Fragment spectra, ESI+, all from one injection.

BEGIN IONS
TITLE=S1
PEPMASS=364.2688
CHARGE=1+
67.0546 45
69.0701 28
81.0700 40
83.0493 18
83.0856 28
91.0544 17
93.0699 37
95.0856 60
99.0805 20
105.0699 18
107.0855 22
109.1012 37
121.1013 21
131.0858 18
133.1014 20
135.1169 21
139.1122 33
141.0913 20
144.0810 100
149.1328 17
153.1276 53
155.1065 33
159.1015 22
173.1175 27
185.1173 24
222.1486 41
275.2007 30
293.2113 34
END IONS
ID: Composition C18H38NO6+; not identified further. tR 205 s.
Peaks:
293.2113 C18H29O3+
275.2007 C18H27O2+
185.1173 C10H17O3+
173.1175 C9H17O3+
159.1015 C8H15O3+
155.1065 C9H15O2+
153.1276 C10H17O+
149.1328 C11H17+
141.0913 C8H13O2+
139.1122 C9H15O+
135.1169 C10H15+
133.1014 C10H13+
131.0858 C10H11+
121.1013 C9H13+
109.1012 C8H13+
107.0855 C8H11+
105.0699 C8H9+
99.0805 C6H11O+
95.0856 C7H11+
93.0699 C7H9+
91.0544 C7H7+
83.0856 C6H11+
83.0493 C5H7O+
81.0700 C6H9+
69.0701 C5H9+
67.0546 C5H7+

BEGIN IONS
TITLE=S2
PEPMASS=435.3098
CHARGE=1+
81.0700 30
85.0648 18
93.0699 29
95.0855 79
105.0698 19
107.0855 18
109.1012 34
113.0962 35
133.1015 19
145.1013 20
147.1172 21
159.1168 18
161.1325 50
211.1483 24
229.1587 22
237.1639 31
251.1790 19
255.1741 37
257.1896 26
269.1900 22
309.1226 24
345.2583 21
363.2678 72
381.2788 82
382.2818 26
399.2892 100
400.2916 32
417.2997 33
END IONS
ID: Composition C26H43O5+; not identified further. Class: Steroids and steroid derivatives. tR 223 s.
Peaks:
417.2997 C26H41O4+
399.2892 C26H39O3+
381.2788 C26H37O2+
363.2678 C26H35O+
345.2583 C26H33+
257.1896 C18H25O+
237.1639 C18H21+
229.1587 C16H21O+
211.1483 C16H19+
161.1325 C12H17+
159.1168 C12H15+
147.1172 C11H15+
145.1013 C11H13+
133.1015 C10H13+
113.0962 C7H13O+
109.1012 C8H13+
107.0855 C8H11+
105.0698 C8H9+
95.0855 C7H11+
93.0699 C7H9+
85.0648 C5H9O+
81.0700 C6H9+

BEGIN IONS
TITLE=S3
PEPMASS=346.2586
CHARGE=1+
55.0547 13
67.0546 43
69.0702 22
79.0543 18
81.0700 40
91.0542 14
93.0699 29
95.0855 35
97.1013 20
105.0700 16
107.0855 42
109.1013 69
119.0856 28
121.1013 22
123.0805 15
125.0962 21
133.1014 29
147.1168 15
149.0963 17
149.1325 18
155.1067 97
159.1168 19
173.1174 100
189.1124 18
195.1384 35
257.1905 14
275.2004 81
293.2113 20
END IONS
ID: Likely formula C18H32O5 ([M+NH4]+, ion C18H36NO5+). Class: Fatty Acyls. tR 222 s.
Peaks:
293.2113 C18H29O3+
275.2004 C18H27O2+
257.1905 C18H25O+
189.1124 C9H17O4+
173.1174 C9H17O3+
159.1168 C12H15+
155.1067 C9H15O2+
149.1325 C11H17+
149.0963 C10H13O+
147.1168 C11H15+
133.1014 C10H13+
125.0962 C8H13O+
123.0805 C8H11O+
121.1013 C9H13+
119.0856 C9H11+
109.1013 C8H13+
107.0855 C8H11+
105.0700 C8H9+
97.1013 C7H13+
95.0855 C7H11+
93.0699 C7H9+
91.0542 C7H7+
81.0700 C6H9+
79.0543 C6H7+
69.0702 C5H9+
67.0546 C5H7+
55.0547 C4H7+

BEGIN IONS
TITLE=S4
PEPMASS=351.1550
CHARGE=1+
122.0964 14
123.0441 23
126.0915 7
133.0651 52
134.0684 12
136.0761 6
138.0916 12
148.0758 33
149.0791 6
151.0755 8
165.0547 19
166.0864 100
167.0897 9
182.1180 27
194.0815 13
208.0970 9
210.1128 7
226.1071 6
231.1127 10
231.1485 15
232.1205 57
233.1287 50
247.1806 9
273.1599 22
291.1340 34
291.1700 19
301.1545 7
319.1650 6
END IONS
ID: Tentative composition C17H23N2O6+. Another ion of the same compound would help confirm this. tR 202 s.
Peaks:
291.1340 C15H19N2O4+
273.1599 C16H21N2O2+
233.1287 C13H17N2O2+
232.1205 C13H16N2O2+•
231.1485 C14H19N2O+
231.1127 C13H15N2O2+
226.1071 C11H16NO4+
210.1128 C11H16NO3+
208.0970 C11H14NO3+
194.0815 C10H12NO3+
182.1180 C10H16NO2+
166.0864 C9H12NO2+
165.0547 C9H9O3+
151.0755 C9H11O2+
148.0758 C9H10NO+
138.0916 C8H12NO+
136.0761 C8H10NO+
133.0651 C9H9O+
126.0915 C7H12NO+
123.0441 C7H7O2+
122.0964 C8H12N+

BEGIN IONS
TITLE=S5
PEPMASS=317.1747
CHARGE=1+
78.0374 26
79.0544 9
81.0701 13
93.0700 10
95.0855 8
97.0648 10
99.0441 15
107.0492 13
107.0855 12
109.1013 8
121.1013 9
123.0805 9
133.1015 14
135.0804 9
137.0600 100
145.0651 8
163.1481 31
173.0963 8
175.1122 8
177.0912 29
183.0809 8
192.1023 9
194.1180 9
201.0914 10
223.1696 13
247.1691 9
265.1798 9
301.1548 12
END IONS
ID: Likely formula C19H24O4 ([M+H]+, ion C19H25O4+). tR 218 s.
Candidates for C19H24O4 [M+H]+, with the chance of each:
COc1cc(CCC(=O)C=CC2CCC=CC2CO)ccc1O (0.06)
3,4-dihydroxy-9,10-secoandrosta-1,3,5(10)-triene-9,17-dione, Cc1ccc(O)c(O)c1CCC1C(=O)CCC2(C)C(=O)CCC12 (0.05)
none of these (0.89)
Peaks:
247.1691 C16H23O2+
201.0914 C13H13O2+
183.0809 C13H11O+
177.0912 C11H13O2+
175.1122 C12H15O+
173.0963 C12H13O+
163.1481 C12H19+
145.0651 C10H9O+
137.0600 C8H9O2+
135.0804 C9H11O+
133.1015 C10H13+
123.0805 C8H11O+
121.1013 C9H13+
109.1013 C8H13+
107.0855 C8H11+
107.0492 C7H7O+
99.0441 C5H7O2+
97.0648 C6H9O+
95.0855 C7H11+
93.0700 C7H9+
81.0701 C6H9+
79.0544 C6H7+

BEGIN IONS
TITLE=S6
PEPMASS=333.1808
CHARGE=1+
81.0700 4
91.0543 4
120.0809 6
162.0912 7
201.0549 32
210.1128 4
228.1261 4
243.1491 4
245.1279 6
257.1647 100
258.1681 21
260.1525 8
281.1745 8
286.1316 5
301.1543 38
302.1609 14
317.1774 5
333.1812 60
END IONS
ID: Likely formula C18H24N2O4 ([M+H]+, ion C18H25N2O4+). tR 210 s.
Peaks:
333.1812 precursor
301.1543 C17H21N2O3+
257.1647 C16H21N2O+
245.1279 C14H17N2O2+
243.1491 C15H19N2O+
210.1128 C11H16NO3+
201.0549 C12H9O3+
162.0912 C10H12NO+
120.0809 C8H10N+
91.0543 C7H7+
81.0700 C6H9+

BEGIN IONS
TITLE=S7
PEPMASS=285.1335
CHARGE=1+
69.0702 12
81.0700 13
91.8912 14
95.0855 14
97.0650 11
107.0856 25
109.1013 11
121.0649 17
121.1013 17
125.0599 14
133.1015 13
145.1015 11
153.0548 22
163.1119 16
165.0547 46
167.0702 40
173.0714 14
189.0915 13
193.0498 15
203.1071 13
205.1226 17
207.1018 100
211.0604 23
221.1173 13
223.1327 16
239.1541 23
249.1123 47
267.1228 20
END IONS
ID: Likely formula C14H20O6 ([M+H]+, ion C14H21O6+). tR 198 s.
Candidates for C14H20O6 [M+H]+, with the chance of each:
Cc1c(CCCC(C)O)oc(CCC(=O)O)c1C(=O)O (0.29)
CCC(O)CCc1oc(CCC(=O)O)c(C(=O)O)c1C (in silico) (0.03)
none of these (0.68)
Peaks:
267.1228 C14H19O5+
249.1123 C14H17O4+
223.1327 C13H19O3+
221.1173 C13H17O3+
211.0604 C10H11O5+
207.1018 C12H15O3+
205.1226 C13H17O2+
203.1071 C13H15O2+
189.0915 C12H13O2+
167.0702 C9H11O3+
165.0547 C9H9O3+
163.1119 C11H15O+
153.0548 C8H9O3+
145.1015 C11H13+
133.1015 C10H13+
125.0599 C7H9O2+
121.1013 C9H13+
121.0649 C8H9O+
109.1013 C8H13+
107.0856 C8H11+
97.0650 C6H9O+
95.0855 C7H11+
81.0700 C6H9+
69.0702 C5H9+

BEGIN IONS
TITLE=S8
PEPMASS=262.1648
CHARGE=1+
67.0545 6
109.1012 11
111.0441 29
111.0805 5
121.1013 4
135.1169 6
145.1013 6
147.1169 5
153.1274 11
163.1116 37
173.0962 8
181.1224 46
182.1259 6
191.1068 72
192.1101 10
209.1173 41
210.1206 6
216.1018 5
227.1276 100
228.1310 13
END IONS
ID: Likely formula C12H20O5 ([M+NH4]+, ion C12H24NO5+). tR 195 s.
Candidates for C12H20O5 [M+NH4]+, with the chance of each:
4-Oxododecanedioic acid, O=C(O)CCCCCCCC(=O)CCC(=O)O (0.30)
6-Oxododecanedioic acid, O=C(O)CCCCCC(=O)CCCCC(=O)O (0.04)
none of these (0.66)
Peaks:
227.1276 C12H19O4+
209.1173 C12H17O3+
191.1068 C12H15O2+
181.1224 C11H17O2+
173.0962 C12H13O+
163.1116 C11H15O+
153.1274 C10H17O+
147.1169 C11H15+
145.1013 C11H13+
135.1169 C10H15+
121.1013 C9H13+
111.0805 C7H11O+
111.0441 C6H7O2+
109.1012 C8H13+
67.0545 C5H7+

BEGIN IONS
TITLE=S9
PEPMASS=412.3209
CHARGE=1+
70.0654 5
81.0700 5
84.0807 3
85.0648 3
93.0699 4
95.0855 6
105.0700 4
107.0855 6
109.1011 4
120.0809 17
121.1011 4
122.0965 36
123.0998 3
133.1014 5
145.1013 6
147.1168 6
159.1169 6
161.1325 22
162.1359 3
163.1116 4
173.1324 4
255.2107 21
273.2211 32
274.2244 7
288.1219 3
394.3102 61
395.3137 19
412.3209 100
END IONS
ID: Composition C27H42NO2+; not identified further. Class: Steroids and steroid derivatives. tR 223 s.
Peaks:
412.3209 precursor
394.3102 C27H40NO+
273.2211 C19H29O+
255.2107 C19H27+
173.1324 C13H17+
163.1116 C11H15O+
161.1325 C12H17+
159.1169 C12H15+
147.1168 C11H15+
145.1013 C11H13+
133.1014 C10H13+
122.0965 C8H12N+
121.1011 C9H13+
120.0809 C8H10N+
109.1011 C8H13+
107.0855 C8H11+
105.0700 C8H9+
95.0855 C7H11+
93.0699 C7H9+
85.0648 C5H9O+
84.0807 C5H10N+
81.0700 C6H9+
70.0654 C4H8N+

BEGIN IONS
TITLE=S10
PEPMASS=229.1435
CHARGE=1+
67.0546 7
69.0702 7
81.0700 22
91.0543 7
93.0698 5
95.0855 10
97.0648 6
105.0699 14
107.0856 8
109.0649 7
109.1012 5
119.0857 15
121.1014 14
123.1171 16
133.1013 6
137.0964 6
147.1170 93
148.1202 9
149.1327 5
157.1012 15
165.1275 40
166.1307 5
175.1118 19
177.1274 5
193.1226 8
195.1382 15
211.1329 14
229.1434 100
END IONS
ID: Tentative: FA 12:2;O2 (C12H20O4, [M+H]+). Only the carbons, unsaturation and extra oxygens of the chain are known. (fatty acid). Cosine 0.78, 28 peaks. tR 221 s.
Peaks:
229.1434 precursor
193.1226 C12H17O2+
175.1118 C12H15O+
165.1275 C11H17O+
157.1012 C12H13+
147.1170 C11H15+
133.1013 C10H13+
123.1171 C9H15+
121.1014 C9H13+
119.0857 C9H11+
109.1012 C8H13+
109.0649 C7H9O+
107.0856 C8H11+
105.0699 C8H9+
97.0648 C6H9O+
95.0855 C7H11+
93.0698 C7H9+
91.0543 C7H7+
81.0700 C6H9+
69.0702 C5H9+
67.0546 C5H7+

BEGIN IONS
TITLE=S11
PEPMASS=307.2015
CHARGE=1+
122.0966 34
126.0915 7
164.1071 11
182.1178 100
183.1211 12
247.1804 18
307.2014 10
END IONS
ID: Tentative composition C17H27N2O3+. tR 220 s.
Peaks:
307.2014 precursor
247.1804 C15H23N2O+
182.1178 C10H16NO2+
164.1071 C10H14NO+
126.0915 C7H12NO+
122.0966 C8H12N+

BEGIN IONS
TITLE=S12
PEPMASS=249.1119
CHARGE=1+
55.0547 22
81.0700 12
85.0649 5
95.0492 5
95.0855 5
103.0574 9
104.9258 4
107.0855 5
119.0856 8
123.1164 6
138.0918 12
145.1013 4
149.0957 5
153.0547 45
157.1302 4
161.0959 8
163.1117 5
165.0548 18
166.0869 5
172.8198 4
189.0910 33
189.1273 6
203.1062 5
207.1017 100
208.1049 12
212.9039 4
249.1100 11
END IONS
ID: Composition C14H17O4+; not identified further. tR 197 s.
Peaks:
249.1100 precursor
207.1017 C12H15O3+
203.1062 C13H15O2+
189.0910 C12H13O2+
165.0548 C9H9O3+
163.1117 C11H15O+
161.0959 C11H13O+
153.0547 C8H9O3+
149.0957 C10H13O+
145.1013 C11H13+
119.0856 C9H11+
107.0855 C8H11+
95.0855 C7H11+
95.0492 C6H7O+
85.0649 C5H9O+
81.0700 C6H9+
55.0547 C4H7+

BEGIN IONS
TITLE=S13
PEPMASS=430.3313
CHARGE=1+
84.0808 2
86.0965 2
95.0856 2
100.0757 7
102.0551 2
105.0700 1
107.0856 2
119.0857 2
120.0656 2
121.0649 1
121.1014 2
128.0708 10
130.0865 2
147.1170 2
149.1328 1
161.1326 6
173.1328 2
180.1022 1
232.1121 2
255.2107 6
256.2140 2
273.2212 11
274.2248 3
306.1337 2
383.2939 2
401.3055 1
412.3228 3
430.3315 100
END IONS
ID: Composition C27H44NO3+; not identified further. tR 213 s.
Peaks:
430.3315 precursor
412.3228 C27H42NO2+
401.3055 C26H41O3+
383.2939 C26H39O2+
273.2212 C19H29O+
255.2107 C19H27+
180.1022 C10H14NO2+
173.1328 C13H17+
161.1326 C12H17+
149.1328 C11H17+
147.1170 C11H15+
130.0865 C6H12NO2+
128.0708 C6H10NO2+
121.1014 C9H13+
121.0649 C8H9O+
120.0656 C4H10NO3+
119.0857 C9H11+
107.0856 C8H11+
105.0700 C8H9+
102.0551 C4H8NO2+
100.0757 C5H10NO+
95.0856 C7H11+
86.0965 C5H12N+
84.0808 C5H10N+

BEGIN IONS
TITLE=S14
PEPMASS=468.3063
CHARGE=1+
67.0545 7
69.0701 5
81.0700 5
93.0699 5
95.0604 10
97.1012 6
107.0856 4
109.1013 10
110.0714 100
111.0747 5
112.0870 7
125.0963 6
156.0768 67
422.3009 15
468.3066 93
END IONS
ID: Likely formula C24H41N3O6 ([M+H]+, ion C24H42N3O6+). tR 199 s.
Peaks:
468.3066 precursor
422.3009 C23H40N3O4+
156.0768 C6H10N3O2+
125.0963 C8H13O+
112.0870 C5H10N3+
110.0714 C5H8N3+
109.1013 C8H13+
107.0856 C8H11+
97.1012 C7H13+
95.0604 C5H7N2+
93.0699 C7H9+
81.0700 C6H9+
69.0701 C5H9+
67.0545 C5H7+

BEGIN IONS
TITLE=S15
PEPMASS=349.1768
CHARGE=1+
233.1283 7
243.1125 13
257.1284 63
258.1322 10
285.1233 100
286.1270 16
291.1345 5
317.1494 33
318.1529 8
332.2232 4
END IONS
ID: Likely formula C18H24N2O5 ([M+H]+, ion C18H25N2O5+). tR 220 s.
Peaks:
317.1494 C17H21N2O4+
291.1345 C15H19N2O4+
285.1233 C16H17N2O3+
257.1284 C15H17N2O2+
243.1125 C14H15N2O2+
233.1283 C13H17N2O2+

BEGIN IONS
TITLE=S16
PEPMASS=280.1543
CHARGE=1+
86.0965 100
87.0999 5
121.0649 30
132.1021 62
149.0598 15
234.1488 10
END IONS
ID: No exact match. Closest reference: FA 9:4 amide of leucine ([M+H]+ 264.1594), shifted by +15.9949 (+O). Formula C15H21NO4, [M+H]+. Most simply an extra oxygen (hydroxylated or oxidized form), position undetermined. tR 202 s.
Peaks:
234.1488 C14H20NO2+
149.0598 C9H9O2+
132.1021 C6H14NO2+
121.0649 C8H9O+
86.0965 C5H12N+

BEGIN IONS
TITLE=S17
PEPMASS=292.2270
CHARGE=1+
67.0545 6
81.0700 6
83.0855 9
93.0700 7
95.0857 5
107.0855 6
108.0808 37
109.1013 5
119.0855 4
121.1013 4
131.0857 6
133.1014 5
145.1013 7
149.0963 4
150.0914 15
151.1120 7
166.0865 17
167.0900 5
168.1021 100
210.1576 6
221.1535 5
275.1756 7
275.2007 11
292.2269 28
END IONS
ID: Composition C18H30NO2+; not identified further. tR 212 s.
Peaks:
292.2269 precursor
275.2007 C18H27O2+
221.1535 C14H21O2+
168.1021 C9H14NO2+
166.0865 C9H12NO2+
151.1120 C10H15O+
150.0914 C9H12NO+
149.0963 C10H13O+
145.1013 C11H13+
133.1014 C10H13+
131.0857 C10H11+
121.1013 C9H13+
119.0855 C9H11+
109.1013 C8H13+
107.0855 C8H11+
95.0857 C7H11+
93.0700 C7H9+
83.0855 C6H11+
81.0700 C6H9+
67.0545 C5H7+

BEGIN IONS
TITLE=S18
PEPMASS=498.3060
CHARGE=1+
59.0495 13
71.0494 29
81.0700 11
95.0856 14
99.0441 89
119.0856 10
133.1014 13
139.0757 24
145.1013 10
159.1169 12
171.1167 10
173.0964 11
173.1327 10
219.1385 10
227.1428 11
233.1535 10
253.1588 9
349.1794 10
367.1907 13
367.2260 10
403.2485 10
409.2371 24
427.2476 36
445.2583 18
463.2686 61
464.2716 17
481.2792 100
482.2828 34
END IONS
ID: Likely formula C26H40O8 ([M+NH4]+, ion C26H44NO8+). tR 217 s.
Peaks:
481.2792 C26H41O8+
463.2686 C26H39O7+
445.2583 C26H37O6+
427.2476 C26H35O5+
409.2371 C26H33O4+
403.2485 C24H35O5+
367.2260 C24H31O3+
367.1907 C23H27O4+
253.1588 C18H21O+
233.1535 C15H21O2+
227.1428 C16H19O+
219.1385 C14H19O2+
173.1327 C13H17+
173.0964 C12H13O+
171.1167 C13H15+
159.1169 C12H15+
145.1013 C11H13+
139.0757 C8H11O2+
133.1014 C10H13+
119.0856 C9H11+
99.0441 C5H7O2+
95.0856 C7H11+
81.0700 C6H9+
71.0494 C4H7O+
59.0495 C3H7O+

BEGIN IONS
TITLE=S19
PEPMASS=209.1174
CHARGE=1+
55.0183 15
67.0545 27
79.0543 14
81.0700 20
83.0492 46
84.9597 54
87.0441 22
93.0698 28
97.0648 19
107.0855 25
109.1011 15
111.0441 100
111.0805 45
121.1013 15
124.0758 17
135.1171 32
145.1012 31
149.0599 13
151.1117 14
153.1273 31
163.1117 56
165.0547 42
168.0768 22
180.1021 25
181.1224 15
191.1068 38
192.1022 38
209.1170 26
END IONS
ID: Composition C12H17O3+; not identified further. May be an in-source fragment. tR 196 s.
Peaks:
209.1170 precursor
191.1068 C12H15O2+
181.1224 C11H17O2+
165.0547 C9H9O3+
163.1117 C11H15O+
153.1273 C10H17O+
151.1117 C10H15O+
149.0599 C9H9O2+
145.1012 C11H13+
135.1171 C10H15+
121.1013 C9H13+
111.0805 C7H11O+
111.0441 C6H7O2+
109.1011 C8H13+
107.0855 C8H11+
97.0648 C6H9O+
93.0698 C7H9+
87.0441 C4H7O2+
83.0492 C5H7O+
81.0700 C6H9+
79.0543 C6H7+
67.0545 C5H7+
55.0183 C3H3O+

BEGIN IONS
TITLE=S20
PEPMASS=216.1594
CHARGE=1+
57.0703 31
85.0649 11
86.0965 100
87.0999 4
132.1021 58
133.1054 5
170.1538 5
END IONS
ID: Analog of Leu-C7:0 (CCCCCCC(=O)NC(CC(C)C)C(=O)O); mass difference -28.0313, -C2H4. That gives C11H21NO3 ([M+H]+). tR 206 s.
Peaks:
170.1538 C10H20NO+
132.1021 C6H14NO2+
86.0965 C5H12N+
85.0649 C5H9O+
57.0703 C4H9+

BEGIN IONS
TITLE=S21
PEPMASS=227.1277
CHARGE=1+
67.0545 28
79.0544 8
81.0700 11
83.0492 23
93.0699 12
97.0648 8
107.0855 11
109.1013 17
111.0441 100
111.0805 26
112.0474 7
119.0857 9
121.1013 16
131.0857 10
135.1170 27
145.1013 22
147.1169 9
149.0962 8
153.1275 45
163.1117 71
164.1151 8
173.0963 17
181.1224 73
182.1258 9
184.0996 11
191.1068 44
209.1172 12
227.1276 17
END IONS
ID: Composition C12H19O4+; not identified further. May be an in-source fragment. tR 195 s.
Peaks:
227.1276 precursor
209.1172 C12H17O3+
191.1068 C12H15O2+
181.1224 C11H17O2+
173.0963 C12H13O+
163.1117 C11H15O+
153.1275 C10H17O+
149.0962 C10H13O+
147.1169 C11H15+
145.1013 C11H13+
135.1170 C10H15+
131.0857 C10H11+
121.1013 C9H13+
119.0857 C9H11+
111.0805 C7H11O+
111.0441 C6H7O2+
109.1013 C8H13+
107.0855 C8H11+
97.0648 C6H9O+
93.0699 C7H9+
83.0492 C5H7O+
81.0700 C6H9+
79.0544 C6H7+
67.0545 C5H7+

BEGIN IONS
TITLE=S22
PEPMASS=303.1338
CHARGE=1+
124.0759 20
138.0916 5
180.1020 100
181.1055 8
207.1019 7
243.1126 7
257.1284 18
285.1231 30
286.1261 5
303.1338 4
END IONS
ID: Composition C16H19N2O4+; not identified further. tR 197 s.
Peaks:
303.1338 precursor
285.1231 C16H17N2O3+
257.1284 C15H17N2O2+
243.1126 C14H15N2O2+
207.1019 C12H15O3+
180.1020 C10H14NO2+
138.0916 C8H12NO+
124.0759 C7H10NO+

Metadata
Sample origin: Homo sapiens
Acquired on: Q Exactive
Study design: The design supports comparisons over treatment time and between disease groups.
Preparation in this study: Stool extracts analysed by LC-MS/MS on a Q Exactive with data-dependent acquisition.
Time: week 2
Clinical group: Crohn's disease
Material: feces
Dataset: Untargeted Metabolomics Samples UCSD
Accession: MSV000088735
